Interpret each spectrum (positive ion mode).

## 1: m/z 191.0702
77.0391 24 C6H5+
79.0547 33 C6H7+
91.0547 29 C7H7+
95.0496 41 C6H7O+
103.0546 57 C8H7+
119.0857 71 C9H11+
131.0491 201 C9H7O+
132.0570 31
135.0804 29 C9H11O+
149.0596 25 C9H9O2+
159.0439 999 C10H7O2+
191.0701 717 C11H11O3+ (precursor)
Result: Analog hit: Sinapyl alcohol | COc1cc(C=CCO)cc(OC)c1O | [M+H-H2O]+ | delta -2.0157 | -H2. That gives C11H11O3+. The scaffold is a hypothesis. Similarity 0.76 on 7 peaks. Retention 18 s.

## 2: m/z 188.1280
83.0497 33
84.0449 25
100.0760 36
111.0443 29
128.0706 82 C6H10NO2+
129.0546 34
142.0862 132 C7H12NO2+
142.1226 25
144.1382 999 C8H18NO+
146.0810 88 C6H12NO3+
188.1279 761 C9H18NO3+ (precursor)
Result: Composition C9H18NO3+; not identified further. Retention 38 s.

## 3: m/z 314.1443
85.0289 81 C4H5O2+
89.0602 104 C4H9O2+
97.0288 48 C5H5O2+
99.0444 195 C5H7O2+
117.0548 999 C5H9O3+
127.0390 32
135.0651 46 C5H11O4+
136.0617 52
145.0494 39
Result: Composition C11H24NO9+; not identified further. Retention 40 s.

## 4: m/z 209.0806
79.0550 20
82.0145 24
85.0289 44 C4H5O2+
91.0548 62 C7H7+
93.0703 150 C7H9+
95.0496 39
100.0248 43
103.0544 26
105.0704 34
107.0494 66 C7H7O+
121.0650 267 C8H9O+
131.0492 161 C9H7O+
133.0647 33
134.0363 38
135.0441 135 C8H7O2+
148.0517 24
149.0596 999 C9H9O2+
150.0551 67
159.0438 155 C10H7O2+
168.0140 75
177.0545 928 C10H9O3+
186.0253 30
190.9916 20
191.0701 178 C11H11O3+
195.0652 351 C10H11O4+
209.0803 232 C11H13O4+ (precursor)
Result: Composition C11H13O4+; not identified further. Retention 48 s.

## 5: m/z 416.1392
85.0289 258 C4H5O2+
87.0082 182 C3H3O3+
87.0446 57 C4H7O2+
97.0288 583 C5H5O2+
105.0186 158 C3H5O4+
115.0392 999 C5H7O3+
127.0391 31
149.0596 23
153.0544 21
201.0392 551 C8H9O6+
219.0498 424 C8H11O7+
Result: Ion C14H26NO13+, likely [M+NH4]+ of C14H22O13; structure open. Retention 48 s.

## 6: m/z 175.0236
87.0082 93 C3H3O3+
91.0548 31
111.0079 522 C5H3O3+
115.0027 90 C4H3O4+
115.0589 23
119.0494 30
129.0183 999 C5H5O4+
129.0737 21
130.0651 53
132.0444 41
139.0025 962
147.0439 102
157.0131 168 C6H5O5+
157.0778 26
158.0598 84
Result: Composition C6H7O6+; not identified further. Possibly formed in the source. Retention 50 s.

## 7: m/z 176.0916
88.0762 457 C4H10NO+
99.0444 21
116.0708 35
117.0548 74 C5H9O3+
130.0863 999 C6H12NO2+
130.1227 33
134.0812 334 C5H12NO3+
176.0917 63 C7H14NO4+ (precursor)
Result: Ion C7H14NO4+, likely [M+H]+ of C7H13NO4; structure open. Retention 52 s.

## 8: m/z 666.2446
81.0342 28
85.0290 130 C4H5O2+
87.0446 23
97.0288 961 C5H5O2+
99.0444 148 C5H7O2+
115.0392 640 C5H7O3+
117.0547 172 C5H9O3+
135.0651 583 C5H11O4+
141.0189 46 C6H5O4+
145.0496 31
153.0757 999 C5H13O5+
157.0494 132 C7H9O4+
163.0608 39
173.0449 28
175.0603 226 C7H11O5+
211.0607 61 C10H11O5+
255.0499 228 C11H11O7+
307.1044 31
325.1131 37
Result: Composition C24H44NO20+; not identified further. Likely class: Organooxygen compounds. Retention 52 s.

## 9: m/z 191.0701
77.0391 22 C6H5+
79.0548 31 C6H7+
91.0547 30 C7H7+
95.0496 40 C6H7O+
103.0545 53 C8H7+
119.0857 71 C9H11+
131.0491 203 C9H7O+
132.0570 30
135.0804 25 C9H11O+
149.0596 26 C9H9O2+
159.0439 999 C10H7O2+
191.0701 724 C11H11O3+ (precursor)
Result: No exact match. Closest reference: Sinapyl alcohol, COc1cc(C=CCO)cc(OC)c1O ([M+H-H2O]+ 193.0859), shifted by -2.0157 (-H2). That gives C11H11O3+. The scaffold is a hypothesis. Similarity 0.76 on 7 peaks. Retention 53 s.

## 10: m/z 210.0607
93.0703 21
111.0081 96 C5H3O3+
122.0682 40
129.0183 999 C5H5O4+
136.0473 21
139.0025 332
147.0287 357 C5H7O5+
149.0598 39
150.0632 143
157.0131 429 C6H5O5+
160.0476 24
164.1070 28
165.0547 26
175.0237 113 C6H7O6+
178.0582 132
192.0744 41
196.0687 59
Result: C6H8O7, seen as [M+NH4]+; assigned to Citric acid, O=C(O)CC(O)(CC(=O)O)C(=O)O. Likely class: Carboxylic acids and derivatives. Retention 54 s.
Candidates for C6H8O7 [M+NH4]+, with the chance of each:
- Citric acid, O=C(O)CC(O)(CC(=O)O)C(=O)O (91%)
- other (9%)

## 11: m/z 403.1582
97.0287 7
157.0625 8
175.0732 29 C9H12NaO2+
191.0335 8
203.0524 317 C6H12NaO6+
205.0501 9
205.0835 49 C10H14NaO3+
223.0608 8
223.0937 194 C10H16NaO4+
385.1460 16 C16H26NaO9+
403.1572 999 C16H28NaO10+ (precursor)
Result: Ion C16H28NaO10+, likely [M+Na]+ of C16H28O10; structure open. Retention 55 s.

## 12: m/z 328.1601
85.0653 999 C5H9O+
103.0757 38
113.0599 33
131.0703 183 C6H11O3+
149.0807 199 C6H13O4+
Result: Composition C12H26NO9+; not identified further. Retention 55 s.

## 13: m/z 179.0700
91.0547 173 C7H7+
105.0700 28
118.9717 27
119.0493 531 C8H7O+
125.0191 20
128.9507 31
137.0597 53 C8H9O2+
147.0439 999 C9H7O2+
151.0750 49 C9H11O2+
179.0699 182 C10H11O3+ (precursor)
Result: Composition C10H11O3+; not identified further. Retention 57 s.

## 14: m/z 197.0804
81.0704 21
91.0546 82 C7H7+
109.0650 20
119.0493 299 C8H7O+
122.0362 32
137.0596 999 C8H9O2+
147.0439 523 C9H7O2+
151.0753 29
165.0543 20
179.0697 55 C10H11O3+
Result: Composition C10H13O4+; not identified further. Retention 57 s.

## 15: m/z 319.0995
86.0964 14
157.0470 229 C5H10NaO4+
185.0419 48 C6H10NaO5+
203.0524 84 C6H12NaO6+
245.0623 16
257.0992 11
273.0941 498 C10H18NaO7+
319.0997 999 C11H20NaO9+ (precursor)
Result: Ion C11H20NaO9+, likely [M+Na]+ of C11H20O9; structure open. Retention 59 s.

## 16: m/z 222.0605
86.0604 112
91.0546 38
95.0131 102 C5H3O2+
97.0288 421 C5H5O2+
98.9757 40
99.0445 64 C5H7O2+
113.0236 595 C5H5O3+
118.9427 39
119.0492 53
123.0077 198
125.0233 172 C6H5O3+
131.0491 86
141.0181 311 C6H5O4+
143.0338 793 C6H7O4+
158.0806 49
159.0633 43
160.0969 65
162.0548 59
163.0388 43
163.0749 58
169.0130 999 C7H5O5+
178.1224 44
187.0240 143 C7H7O6+
190.0494 129
203.9351 89
204.1011 364
207.0912 44
222.0609 239 C7H12NO7+ (precursor)
Result: Ion C7H12NO7+, likely [M+NH4]+ of C7H8O7; structure open. Retention 60 s.

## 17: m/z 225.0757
79.0548 35
85.0653 40 C5H9O+
91.0547 251 C7H7+
95.0496 21
97.9918 35
119.0493 410 C8H7O+
123.0442 33
145.0285 37
147.0439 999 C9H7O2+
160.9754 21
165.0546 161 C9H9O3+
175.0389 502 C10H7O3+
177.0543 24
178.9864 37
179.0701 39
189.0545 176 C11H9O3+
189.1272 24
193.0494 328 C10H9O4+
207.0654 170 C11H11O4+
211.0598 75 C10H11O5+
225.0749 22 C11H13O5+ (precursor)
Result: Composition C11H13O5+; not identified further. Likely class: Prenol lipids. Retention 76 s.

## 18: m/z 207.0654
79.0548 30
85.0654 94
91.0547 300 C7H7+
119.0493 402 C8H7O+
129.0336 30
145.0277 32
147.0440 999 C9H7O2+
151.0755 34
161.0595 22
165.0546 247 C9H9O3+
175.0389 727 C10H7O3+
177.0549 20
179.0700 64 C10H11O3+
189.0544 134 C11H9O3+
193.0495 413 C10H9O4+
207.0654 787 C11H11O4+ (precursor)
Result: Composition C11H11O4+; not identified further. May be an in-source fragment of scan 17. Retention 76 s.

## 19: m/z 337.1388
84.0449 45 C4H6NO+
85.0290 109 C4H5O2+
102.0553 88 C4H8NO2+
130.0500 926 C5H8NO3+
158.0598 24
190.0861 63 C11H12NO2+
208.0967 999 C11H14NO3+
319.1283 22
320.1124 37
337.1396 217 C16H21N2O6+ (precursor)
Result: Ion formula probably C16H21N2O6+. Retention 77 s.

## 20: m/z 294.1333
87.0445 218 C4H7O2+
158.0599 98 C10H8NO+
164.1069 23 C10H14NO+
176.0705 16
190.0861 149 C11H12NO2+
208.0966 459 C11H14NO3+
248.1641 36
294.1335 999 C15H20NO5+ (precursor)
Result: Composition C15H20NO5+; not identified further. Retention 80 s.

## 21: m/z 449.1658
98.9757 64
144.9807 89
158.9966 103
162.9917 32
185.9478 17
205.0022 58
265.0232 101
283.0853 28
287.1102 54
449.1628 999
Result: Unknown. Retention 88 s.

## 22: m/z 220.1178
85.0654 84 C5H9O+
86.0967 21 C5H12N+
87.0808 21 C5H11O+
90.0554 999 C3H8NO2+
95.0495 41 C6H7O+
98.0241 82 C4H4NO2+
100.0396 20 C4H6NO2+
103.0757 66 C5H11O2+ (piece *C(O)C(C)(C)CO)
113.0599 25 C6H9O2+
116.0344 172 C4H6NO3+ (piece *C(=O)NCCC(=O)O)
124.0759 184 C7H10NO+
142.0863 93 C7H12NO2+
145.9659 38
149.9613 32
160.0964 21 C7H14NO3+ (piece *CNC(=O)C(O)C(C)(C)CO)
166.0859 48 C9H12NO2+
174.1125 55 C8H16NO3+
184.0967 292 C9H14NO3+
202.1072 423 C9H16NO4+
220.1178 370 C9H18NO5+ (precursor)
Result: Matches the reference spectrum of pantothenic acid. Formula C9H17NO5, ion [M+H]+, structure C(=O)(NCCC(=O)O)C(O)C(C)(C)CO. A positional isomer or stereoisomer could give the same spectrum. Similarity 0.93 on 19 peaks. Retention 88 s.

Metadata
Organism: Stachytarpheta cayennensis
Acquired on: Q Exactive
Preparation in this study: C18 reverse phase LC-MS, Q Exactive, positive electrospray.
Latitude and longitude as deposited: 21.64 N, 158.06 W
Method: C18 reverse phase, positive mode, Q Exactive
Extract: methanol-water (4:1)
Material: plant
Dataset: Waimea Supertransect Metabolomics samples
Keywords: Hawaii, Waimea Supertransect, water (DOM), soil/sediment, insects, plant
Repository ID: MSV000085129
